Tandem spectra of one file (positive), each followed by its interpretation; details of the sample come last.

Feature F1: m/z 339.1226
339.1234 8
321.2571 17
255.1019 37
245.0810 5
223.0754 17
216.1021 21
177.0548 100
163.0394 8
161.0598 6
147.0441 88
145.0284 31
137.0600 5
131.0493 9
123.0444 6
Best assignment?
Formula C20H18O5, ion [M+H]+. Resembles Demethoxycurcumin (COc1cc(C=CC(=O)CC(=O)C=Cc2ccc(O)cc2)ccc1O) but not peak for peak; possibly an isomer. (Diarylheptanoids). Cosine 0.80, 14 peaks. Retention 4.0 min.
Fragment ions: m/z 131.0493 C9H7O+ | m/z 137.0600 C8H9O2+ | m/z 145.0284 C9H5O2+ | m/z 147.0441 C9H7O2+ | m/z 161.0598 C10H9O2+ | m/z 177.0548 C10H9O3+ | m/z 223.0754 C15H11O2+ | m/z 255.1019 C16H15O3+ | m/z 339.1234 precursor

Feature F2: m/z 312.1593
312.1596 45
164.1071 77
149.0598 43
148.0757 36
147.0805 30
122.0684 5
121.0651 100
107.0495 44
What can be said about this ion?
Composition C19H22NO3+; not identified further. Retention 3.8 min.
Fragment ions: m/z 107.0495 C7H7O+ | m/z 121.0651 C8H9O+ | m/z 147.0805 C10H11O+ | m/z 148.0757 C9H10NO+ | m/z 149.0598 C9H9O2+ | m/z 164.1071 C10H14NO+ | m/z 312.1596 precursor

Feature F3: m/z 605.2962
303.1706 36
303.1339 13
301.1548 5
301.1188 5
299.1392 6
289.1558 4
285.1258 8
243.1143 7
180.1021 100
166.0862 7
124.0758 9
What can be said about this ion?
Composition C33H41N4O7+; not identified further. Likely class: Tetrapyrroles and derivatives. Retention 3.7 min.
Fragment ions: m/z 124.0758 C7H10NO+ | m/z 166.0862 C9H12NO2+ | m/z 180.1021 C10H14NO2+ | m/z 243.1143 C14H15N2O2+ | m/z 289.1558 C16H21N2O3+ | m/z 299.1392 C17H19N2O3+ | m/z 301.1188 C16H17N2O4+ | m/z 301.1548 C17H21N2O3+ | m/z 303.1339 C16H19N2O4+ | m/z 303.1706 C17H23N2O3+

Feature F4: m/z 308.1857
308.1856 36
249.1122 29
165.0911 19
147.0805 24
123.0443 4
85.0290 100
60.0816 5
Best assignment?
Composition C17H26NO4+; not identified further. Retention 3.3 min.
Fragment ions: m/z 60.0816 C3H10N+ | m/z 85.0290 C4H5O2+ | m/z 123.0443 C7H7O2+ | m/z 147.0805 C10H11O+ | m/z 165.0911 C10H13O2+ | m/z 249.1122 C14H17O4+ | m/z 308.1856 precursor

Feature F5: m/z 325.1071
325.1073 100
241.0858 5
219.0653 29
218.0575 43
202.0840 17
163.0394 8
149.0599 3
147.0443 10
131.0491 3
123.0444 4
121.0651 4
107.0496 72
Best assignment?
Composition C19H17O5+; not identified further. Retention 3.5 min.
Fragment ions: m/z 107.0496 C7H7O+ | m/z 121.0651 C8H9O+ | m/z 123.0444 C7H7O2+ | m/z 131.0491 C9H7O+ | m/z 147.0443 C9H7O2+ | m/z 149.0599 C9H9O2+ | m/z 163.0394 C9H7O3+ | m/z 218.0575 C12H10O4+• | m/z 219.0653 C12H11O4+ | m/z 241.0858 C15H13O3+ | m/z 325.1073 precursor

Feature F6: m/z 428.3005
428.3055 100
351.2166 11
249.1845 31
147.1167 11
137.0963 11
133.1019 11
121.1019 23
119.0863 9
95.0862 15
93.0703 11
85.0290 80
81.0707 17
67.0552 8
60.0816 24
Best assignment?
Fragments are those of a acylcarnitine. Mass fits CAR 16:2;O2, C23H41NO6, as [M+H]+. Only the carbons, unsaturation and extra oxygens of the chain are known. Retention 4.0 min.
Fragment ions: m/z 60.0816 C3H10N+ | m/z 67.0552 C5H7+ | m/z 81.0707 C6H9+ | m/z 85.0290 C4H5O2+ | m/z 93.0703 C7H9+ | m/z 95.0862 C7H11+ | m/z 119.0863 C9H11+ | m/z 121.1019 C9H13+ | m/z 133.1019 C10H13+ | m/z 137.0963 C9H13O+ | m/z 147.1167 C11H15+ | m/z 249.1845 C16H25O2+ | m/z 351.2166 C20H31O5+ | m/z 428.3055 precursor

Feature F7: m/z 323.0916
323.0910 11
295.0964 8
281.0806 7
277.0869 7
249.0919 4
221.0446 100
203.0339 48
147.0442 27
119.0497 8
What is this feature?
C19H15O5+; most likely C19H14O5 as [M+H]+. No structure assigned. Likely class: Coumarins and derivatives. Retention 3.3 min.
Fragment ions: m/z 119.0497 C8H7O+ | m/z 147.0442 C9H7O2+ | m/z 203.0339 C11H7O4+ | m/z 221.0446 C11H9O5+ | m/z 249.0919 C17H13O2+ | m/z 277.0869 C18H13O3+ | m/z 281.0806 C17H13O4+ | m/z 295.0964 C18H15O4+ | m/z 323.0910 precursor

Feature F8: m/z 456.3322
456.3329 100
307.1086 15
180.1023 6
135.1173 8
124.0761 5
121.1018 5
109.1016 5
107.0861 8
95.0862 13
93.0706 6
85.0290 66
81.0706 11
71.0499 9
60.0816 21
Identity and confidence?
acylcarnitine; CAR 18:2;O2; C25H45NO6; [M+H]+. The places of the oxygens and of any double bond are not determined. Retention 3.8 min.
Fragment ions: m/z 60.0816 C3H10N+ | m/z 71.0499 C4H7O+ | m/z 81.0706 C6H9+ | m/z 85.0290 C4H5O2+ | m/z 93.0706 C7H9+ | m/z 95.0862 C7H11+ | m/z 107.0861 C8H11+ | m/z 109.1016 C8H13+ | m/z 121.1018 C9H13+ | m/z 124.0761 C7H10NO+ | m/z 135.1173 C10H15+ | m/z 180.1023 C10H14NO2+ | m/z 456.3329 precursor

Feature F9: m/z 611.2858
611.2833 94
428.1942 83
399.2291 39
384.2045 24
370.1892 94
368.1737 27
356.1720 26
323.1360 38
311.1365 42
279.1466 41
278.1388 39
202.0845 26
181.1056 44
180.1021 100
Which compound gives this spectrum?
C33H40N4NaO6+; most likely C33H40N4O6 as [M+Na]+. No structure assigned. Likely class: Tetrapyrroles and derivatives. Retention 3.7 min.
Structure candidates for C33H40N4O6 [M+Na]+, most likely first: CC=C1C(=Cc2[nH]c(C=C3N=C(CC4NC(=O)C(CC)=C4C)C(C)=C3CCC(=O)O)c(CCC(=O)O)c2C)NC(=O)C1C (in silico) 10% | not listed 90%
Fragment ions: m/z 180.1021 C10H14NO2+ | m/z 202.0845 C10H13NNaO2+ | m/z 278.1388 C15H20NO4+ | m/z 323.1360 C14H19N4O5+ | m/z 356.1720 C18H25N2NaO4+• | m/z 368.1737 C22H23N3NaO+ | m/z 370.1892 C22H25N3NaO+ | m/z 384.2045 C23H27N3NaO+ | m/z 428.1942 C24H27N3NaO3+ | m/z 611.2833 precursor

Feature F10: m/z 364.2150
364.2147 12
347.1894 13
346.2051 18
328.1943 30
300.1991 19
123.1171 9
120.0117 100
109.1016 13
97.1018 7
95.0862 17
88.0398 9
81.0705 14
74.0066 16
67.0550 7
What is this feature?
C17H34NO5S+; most likely C17H33NO5S as [M+H]+. No structure assigned. Likely class: Carboxylic acids and derivatives. Retention 4.2 min.
Structure candidates for C17H33NO5S [M+H]+, most likely first: CCCCCCCCCCCC(O)C(SCC(N)C(=O)O)C(=O)O (in silico) 14% | CCCCCCCCCCCC(SCC(N)C(=O)O)C(O)C(=O)O (in silico) 3% | not listed 83%
Fragment ions: m/z 67.0550 C5H7+ | m/z 74.0066 C2H4NS+ | m/z 81.0705 C6H9+ | m/z 88.0398 C3H6NO2+ | m/z 95.0862 C7H11+ | m/z 97.1018 C7H13+ | m/z 109.1016 C8H13+ | m/z 120.0117 C3H6NO2S+ | m/z 123.1171 C9H15+ | m/z 300.1991 C16H30NO2S+ | m/z 328.1943 C17H30NO3S+ | m/z 346.2051 C17H32NO4S+ | m/z 347.1894 C17H31O5S+ | m/z 364.2147 precursor

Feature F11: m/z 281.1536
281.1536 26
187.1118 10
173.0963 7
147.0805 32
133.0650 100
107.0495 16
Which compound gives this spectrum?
Composition C19H21O2+; not identified further. Retention 3.9 min.
Fragment ions: m/z 107.0495 C7H7O+ | m/z 133.0650 C9H9O+ | m/z 147.0805 C10H11O+ | m/z 173.0963 C12H13O+ | m/z 187.1118 C13H15O+ | m/z 281.1536 precursor

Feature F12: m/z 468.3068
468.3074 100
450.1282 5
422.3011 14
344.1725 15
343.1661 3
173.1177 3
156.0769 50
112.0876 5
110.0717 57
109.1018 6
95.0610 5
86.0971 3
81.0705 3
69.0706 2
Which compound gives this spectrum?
C24H42N3O6+; most likely C24H41N3O6 as [M+H]+. No structure assigned. Retention 3.3 min.
Fragment ions: m/z 69.0706 C5H9+ | m/z 81.0705 C6H9+ | m/z 86.0971 C5H12N+ | m/z 95.0610 C5H7N2+ | m/z 109.1018 C8H13+ | m/z 110.0717 C5H8N3+ | m/z 112.0876 C5H10N3+ | m/z 156.0769 C6H10N3O2+ | m/z 173.1177 C9H17O3+ | m/z 422.3011 C23H40N3O4+ | m/z 468.3074 precursor

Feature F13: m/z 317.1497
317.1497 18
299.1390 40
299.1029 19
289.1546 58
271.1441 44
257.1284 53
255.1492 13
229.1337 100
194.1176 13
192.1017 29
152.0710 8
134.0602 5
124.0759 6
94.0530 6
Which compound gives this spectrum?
C17H21N2O4+; most likely C17H20N2O4 as [M+H]+. No structure assigned. Likely class: Tetrapyrroles and derivatives. Retention 3.7 min.
Structure candidates for C17H20N2O4 [M+H]+, most likely first: CCC1=C(C)C(=O)NC1=Cc1[nH]c(C=O)c(CCC(=O)O)c1C (in silico) 11% | CCC1=C(C)C(=Cc2[nH]c(C=O)c(CCC(=O)O)c2C)NC1=O (in silico) 5% | not listed 84%
Fragment ions: m/z 124.0759 C7H10NO+ | m/z 134.0602 C8H8NO+ | m/z 152.0710 C8H10NO2+ | m/z 192.1017 C11H14NO2+ | m/z 194.1176 C11H16NO2+ | m/z 229.1337 C14H17N2O+ | m/z 255.1492 C16H19N2O+ | m/z 257.1284 C15H17N2O2+ | m/z 271.1441 C16H19N2O2+ | m/z 289.1546 C16H21N2O3+ | m/z 299.1390 C17H19N2O3+ | m/z 317.1497 precursor

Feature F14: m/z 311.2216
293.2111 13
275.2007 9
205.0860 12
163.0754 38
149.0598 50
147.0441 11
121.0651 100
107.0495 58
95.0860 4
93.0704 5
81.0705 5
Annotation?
Composition C18H31O4+; not identified further. Retention 3.7 min.
Fragment ions: m/z 81.0705 C6H9+ | m/z 93.0704 C7H9+ | m/z 95.0860 C7H11+ | m/z 107.0495 C7H7O+ | m/z 121.0651 C8H9O+ | m/z 147.0441 C9H7O2+ | m/z 149.0598 C9H9O2+ | m/z 163.0754 C10H11O2+ | m/z 275.2007 C18H27O2+ | m/z 293.2111 C18H29O3+

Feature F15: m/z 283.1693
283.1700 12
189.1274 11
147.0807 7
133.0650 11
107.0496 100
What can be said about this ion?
Composition C19H23O2+; not identified further. Retention 4.2 min.
Structure candidates for C19H24O3 [M+H-H2O]+, most likely first: Centrolobol, Oc1ccc(CCCCC(O)CCc2ccc(O)cc2)cc1 10% | not listed 90%
Fragment ions: m/z 107.0496 C7H7O+ | m/z 133.0650 C9H9O+ | m/z 147.0807 C10H11O+ | m/z 189.1274 C13H17O+ | m/z 283.1700 precursor

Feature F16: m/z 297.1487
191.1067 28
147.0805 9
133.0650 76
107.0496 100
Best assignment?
Composition C19H21O3+; not identified further. Retention 3.6 min.
Fragment ions: m/z 107.0496 C7H7O+ | m/z 133.0650 C9H9O+ | m/z 147.0805 C10H11O+ | m/z 191.1067 C12H15O2+

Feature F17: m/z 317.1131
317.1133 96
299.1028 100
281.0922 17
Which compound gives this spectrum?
Composition C16H17N2O5+; not identified further. Retention 3.3 min.
Fragment ions: m/z 281.0922 C16H13N2O3+ | m/z 299.1028 C16H15N2O4+ | m/z 317.1133 precursor

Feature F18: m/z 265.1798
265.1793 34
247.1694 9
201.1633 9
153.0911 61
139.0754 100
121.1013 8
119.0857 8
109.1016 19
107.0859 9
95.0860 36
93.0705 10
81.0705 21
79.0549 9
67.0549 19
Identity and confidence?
Composition C16H25O3+; not identified further. Retention 4.0 min.
Fragment ions: m/z 67.0549 C5H7+ | m/z 79.0549 C6H7+ | m/z 81.0705 C6H9+ | m/z 93.0705 C7H9+ | m/z 95.0860 C7H11+ | m/z 107.0859 C8H11+ | m/z 109.1016 C8H13+ | m/z 119.0857 C9H11+ | m/z 121.1013 C9H13+ | m/z 139.0754 C8H11O2+ | m/z 153.0911 C9H13O2+ | m/z 201.1633 C15H21+ | m/z 247.1694 C16H23O2+ | m/z 265.1793 precursor

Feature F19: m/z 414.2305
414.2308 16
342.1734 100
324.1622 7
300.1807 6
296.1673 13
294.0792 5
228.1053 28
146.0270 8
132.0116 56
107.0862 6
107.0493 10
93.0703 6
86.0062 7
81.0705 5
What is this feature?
Composition C21H36NO5S+; not identified further. Retention 3.7 min.
Fragment ions: m/z 81.0705 C6H9+ | m/z 86.0062 C3H4NS+ | m/z 93.0703 C7H9+ | m/z 107.0493 C7H7O+ | m/z 107.0862 C8H11+ | m/z 132.0116 C4H6NO2S+ | m/z 146.0270 C5H8NO2S+ | m/z 228.1053 C11H18NO2S+ | m/z 300.1807 C15H26NO5+ | m/z 342.1734 C17H28NO4S+ | m/z 414.2308 precursor

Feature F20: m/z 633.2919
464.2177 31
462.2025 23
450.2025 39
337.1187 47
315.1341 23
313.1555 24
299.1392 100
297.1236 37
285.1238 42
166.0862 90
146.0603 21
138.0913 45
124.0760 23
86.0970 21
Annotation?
Composition C34H41N4O8+; not identified further. Likely class: Tetrapyrroles and derivatives. Retention 3.6 min.
Fragment ions: m/z 86.0970 C5H12N+ | m/z 124.0760 C7H10NO+ | m/z 138.0913 C8H12NO+ | m/z 146.0603 C9H8NO+ | m/z 166.0862 C9H12NO2+ | m/z 285.1238 C16H17N2O3+ | m/z 297.1236 C17H17N2O3+ | m/z 299.1392 C17H19N2O3+ | m/z 313.1555 C18H21N2O3+ | m/z 315.1341 C17H19N2O4+ | m/z 337.1187 C19H17N2O4+ | m/z 450.2025 C25H28N3O5+ | m/z 462.2025 C26H28N3O5+ | m/z 464.2177 C26H30N3O5+

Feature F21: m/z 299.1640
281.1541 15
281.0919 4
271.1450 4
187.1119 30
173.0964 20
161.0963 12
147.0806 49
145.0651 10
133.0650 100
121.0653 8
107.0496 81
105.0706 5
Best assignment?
Level 3: related to the [M+H-H2O]+ ion of Enterodiol, OCC(Cc1cccc(O)c1)C(CO)Cc1cccc(O)c1, with +CH2 (+14.0157 Da). Ion formula C19H23O3+. Reads as one more CH2 (methylated form or homolog). The link is tentative. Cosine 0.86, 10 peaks. Retention 3.5 min.
Fragment ions: m/z 105.0706 C8H9+ | m/z 107.0496 C7H7O+ | m/z 121.0653 C8H9O+ | m/z 133.0650 C9H9O+ | m/z 145.0651 C10H9O+ | m/z 147.0806 C10H11O+ | m/z 161.0963 C11H13O+ | m/z 173.0964 C12H13O+ | m/z 187.1119 C13H15O+ | m/z 281.1541 C19H21O2+

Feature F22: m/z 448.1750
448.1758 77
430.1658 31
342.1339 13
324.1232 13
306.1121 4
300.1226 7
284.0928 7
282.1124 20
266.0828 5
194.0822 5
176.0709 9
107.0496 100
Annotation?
Composition C26H26NO6+; not identified further. Retention 4.1 min.
Fragment ions: m/z 107.0496 C7H7O+ | m/z 176.0709 C10H10NO2+ | m/z 194.0822 C10H12NO3+ | m/z 266.0828 C16H12NO3+ | m/z 282.1124 C17H16NO3+ | m/z 284.0928 C16H14NO4+ | m/z 300.1226 C17H18NO4+ | m/z 306.1121 C19H16NO3+ | m/z 324.1232 C19H18NO4+ | m/z 342.1339 C19H20NO5+ | m/z 430.1658 C26H24NO5+ | m/z 448.1758 precursor

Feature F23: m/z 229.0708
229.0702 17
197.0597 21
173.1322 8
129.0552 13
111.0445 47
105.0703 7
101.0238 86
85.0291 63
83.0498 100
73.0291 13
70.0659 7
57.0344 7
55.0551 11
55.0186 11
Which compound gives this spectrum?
Composition C10H13O6+; not identified further. Retention 4.2 min.
Fragment ions: m/z 55.0186 C3H3O+ | m/z 55.0551 C4H7+ | m/z 57.0344 C3H5O+ | m/z 73.0291 C3H5O2+ | m/z 83.0498 C5H7O+ | m/z 85.0291 C4H5O2+ | m/z 101.0238 C4H5O3+ | m/z 105.0703 C8H9+ | m/z 111.0445 C6H7O2+ | m/z 129.0552 C6H9O3+ | m/z 229.0702 precursor

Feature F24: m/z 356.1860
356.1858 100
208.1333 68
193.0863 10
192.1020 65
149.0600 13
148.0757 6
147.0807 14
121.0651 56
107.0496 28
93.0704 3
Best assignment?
Composition C21H26NO4+; not identified further. Retention 3.7 min.
Fragment ions: m/z 93.0704 C7H9+ | m/z 107.0496 C7H7O+ | m/z 121.0651 C8H9O+ | m/z 147.0807 C10H11O+ | m/z 148.0757 C9H10NO+ | m/z 149.0600 C9H9O2+ | m/z 192.1020 C11H14NO2+ | m/z 193.0863 C11H13O3+ | m/z 208.1333 C12H18NO2+ | m/z 356.1858 precursor

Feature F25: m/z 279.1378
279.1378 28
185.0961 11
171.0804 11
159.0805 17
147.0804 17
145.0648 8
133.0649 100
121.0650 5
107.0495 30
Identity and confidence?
Composition C19H19O2+; not identified further. Retention 3.6 min.
Fragment ions: m/z 107.0495 C7H7O+ | m/z 121.0650 C8H9O+ | m/z 133.0649 C9H9O+ | m/z 145.0648 C10H9O+ | m/z 147.0804 C10H11O+ | m/z 159.0805 C11H11O+ | m/z 171.0804 C12H11O+ | m/z 185.0961 C13H13O+ | m/z 279.1378 precursor

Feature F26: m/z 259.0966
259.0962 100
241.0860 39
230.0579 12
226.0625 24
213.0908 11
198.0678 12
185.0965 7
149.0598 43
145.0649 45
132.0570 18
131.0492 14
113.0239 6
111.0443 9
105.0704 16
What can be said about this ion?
Composition C15H15O4+; not identified further. Retention 3.3 min.
Fragment ions: m/z 105.0704 C8H9+ | m/z 111.0443 C6H7O2+ | m/z 113.0239 C5H5O3+ | m/z 131.0492 C9H7O+ | m/z 132.0570 C9H8O+• | m/z 145.0649 C10H9O+ | m/z 149.0598 C9H9O2+ | m/z 185.0965 C13H13O+ | m/z 198.0678 C13H10O2+• | m/z 213.0908 C14H13O2+ | m/z 226.0625 C14H10O3+• | m/z 230.0579 C13H10O4+• | m/z 241.0860 C15H13O3+ | m/z 259.0962 precursor

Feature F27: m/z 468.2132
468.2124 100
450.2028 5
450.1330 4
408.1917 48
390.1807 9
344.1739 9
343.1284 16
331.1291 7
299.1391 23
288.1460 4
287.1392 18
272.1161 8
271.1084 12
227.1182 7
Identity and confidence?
Composition C25H30N3O6+; not identified further. Likely class: Tetrapyrroles and derivatives. Retention 3.9 min.
Fragment ions: m/z 227.1182 C14H15N2O+ | m/z 271.1084 C15H15N2O3+ | m/z 272.1161 C15H16N2O3+• | m/z 287.1392 C16H19N2O3+ | m/z 288.1460 C13H22NO6+ | m/z 299.1391 C17H19N2O3+ | m/z 331.1291 C17H19N2O5+ | m/z 343.1284 C18H19N2O5+ | m/z 344.1739 C19H24N2O4+• | m/z 390.1807 C23H24N3O3+ | m/z 408.1917 C23H26N3O4+ | m/z 450.2028 C25H28N3O5+ | m/z 468.2124 precursor

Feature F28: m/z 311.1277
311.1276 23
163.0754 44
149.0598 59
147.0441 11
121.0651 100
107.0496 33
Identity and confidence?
Composition C19H19O4+; not identified further. Likely class: Diarylheptanoids. Retention 3.8 min.
Fragment ions: m/z 107.0496 C7H7O+ | m/z 121.0651 C8H9O+ | m/z 147.0441 C9H7O2+ | m/z 149.0598 C9H9O2+ | m/z 163.0754 C10H11O2+ | m/z 311.1276 precursor

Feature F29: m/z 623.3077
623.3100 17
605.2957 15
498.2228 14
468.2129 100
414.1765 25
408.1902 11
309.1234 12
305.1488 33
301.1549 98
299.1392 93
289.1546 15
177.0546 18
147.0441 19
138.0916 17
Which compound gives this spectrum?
C33H43N4O8+; most likely C33H42N4O8 as [M+H]+. No structure assigned. Likely class: Tetrapyrroles and derivatives. Retention 3.8 min.
Fragment ions: m/z 138.0916 C8H12NO+ | m/z 147.0441 C9H7O2+ | m/z 177.0546 C10H9O3+ | m/z 289.1546 C16H21N2O3+ | m/z 299.1392 C17H19N2O3+ | m/z 301.1549 C17H21N2O3+ | m/z 309.1234 C18H17N2O3+ | m/z 408.1902 C20H28N2O7+• | m/z 414.1765 C17H26N4O8+• | m/z 468.2129 C25H30N3O6+ | m/z 498.2228 C26H32N3O7+ | m/z 623.3100 precursor

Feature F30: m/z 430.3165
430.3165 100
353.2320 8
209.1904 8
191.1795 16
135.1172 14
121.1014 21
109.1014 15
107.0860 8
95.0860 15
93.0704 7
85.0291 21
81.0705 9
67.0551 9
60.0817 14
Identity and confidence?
[M+H]+ of CAR 16:1;O2, C23H43NO6 (rule-based lipid annotation). Only the carbons, unsaturation and extra oxygens of the chain are known. Retention 4.1 min.
Fragment ions: m/z 60.0817 C3H10N+ | m/z 67.0551 C5H7+ | m/z 81.0705 C6H9+ | m/z 85.0291 C4H5O2+ | m/z 93.0704 C7H9+ | m/z 95.0860 C7H11+ | m/z 107.0860 C8H11+ | m/z 109.1014 C8H13+ | m/z 121.1014 C9H13+ | m/z 135.1172 C10H15+ | m/z 191.1795 C14H23+ | m/z 209.1904 C14H25O+ | m/z 353.2320 C20H33O5+ | m/z 430.3165 precursor

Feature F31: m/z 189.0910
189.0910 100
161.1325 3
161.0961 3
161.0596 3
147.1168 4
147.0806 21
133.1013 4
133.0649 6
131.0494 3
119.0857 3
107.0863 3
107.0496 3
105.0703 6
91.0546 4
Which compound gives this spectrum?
Composition C12H13O2+; not identified further. Retention 4.0 min.
Fragment ions: m/z 91.0546 C7H7+ | m/z 105.0703 C8H9+ | m/z 107.0496 C7H7O+ | m/z 107.0863 C8H11+ | m/z 119.0857 C9H11+ | m/z 131.0494 C9H7O+ | m/z 133.0649 C9H9O+ | m/z 133.1013 C10H13+ | m/z 147.0806 C10H11O+ | m/z 161.0596 C10H9O2+ | m/z 161.0961 C11H13O+ | m/z 189.0910 precursor

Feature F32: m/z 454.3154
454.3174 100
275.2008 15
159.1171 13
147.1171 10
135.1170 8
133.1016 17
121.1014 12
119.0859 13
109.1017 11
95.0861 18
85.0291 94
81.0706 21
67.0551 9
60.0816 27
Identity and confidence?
CAR 18:3;O2, C25H43NO6, [M+H]+; acylcarnitine by its class-specific fragments. Only the carbons, unsaturation and extra oxygens of the chain are known. Retention 4.2 min.
Fragment ions: m/z 60.0816 C3H10N+ | m/z 67.0551 C5H7+ | m/z 81.0706 C6H9+ | m/z 85.0291 C4H5O2+ | m/z 95.0861 C7H11+ | m/z 109.1017 C8H13+ | m/z 119.0859 C9H11+ | m/z 121.1014 C9H13+ | m/z 133.1016 C10H13+ | m/z 135.1170 C10H15+ | m/z 147.1171 C11H15+ | m/z 159.1171 C12H15+ | m/z 275.2008 C18H27O2+ | m/z 454.3174 precursor

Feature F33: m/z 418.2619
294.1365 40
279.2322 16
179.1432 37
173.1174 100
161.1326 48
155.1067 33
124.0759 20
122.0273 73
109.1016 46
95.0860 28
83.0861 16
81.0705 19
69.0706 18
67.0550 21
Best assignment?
C21H40NO5S+; most likely C21H39NO5S as [M+H]+. No structure assigned. Likely class: Fatty Acyls. Retention 3.9 min.
Fragment ions: m/z 67.0550 C5H7+ | m/z 69.0706 C5H9+ | m/z 81.0705 C6H9+ | m/z 83.0861 C6H11+ | m/z 95.0860 C7H11+ | m/z 109.1016 C8H13+ | m/z 122.0273 C3H8NO2S+ | m/z 124.0759 C7H10NO+ | m/z 155.1067 C9H15O2+ | m/z 161.1326 C12H17+ | m/z 173.1174 C9H17O3+ | m/z 179.1432 C12H19O+ | m/z 279.2322 C18H31O2+ | m/z 294.1365 C12H24NO5S+

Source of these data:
Sample origin: Homo sapiens
Mass spectrometer: Q Exactive
Sample metadata: time: visit T2; clinical group: rheumatoid arthritis; method: C18 reverse phase, ESI positive, Q Exactive; treatment: anti-inflammatory diet; extract: methanol-water (1:1); material: feces
Study: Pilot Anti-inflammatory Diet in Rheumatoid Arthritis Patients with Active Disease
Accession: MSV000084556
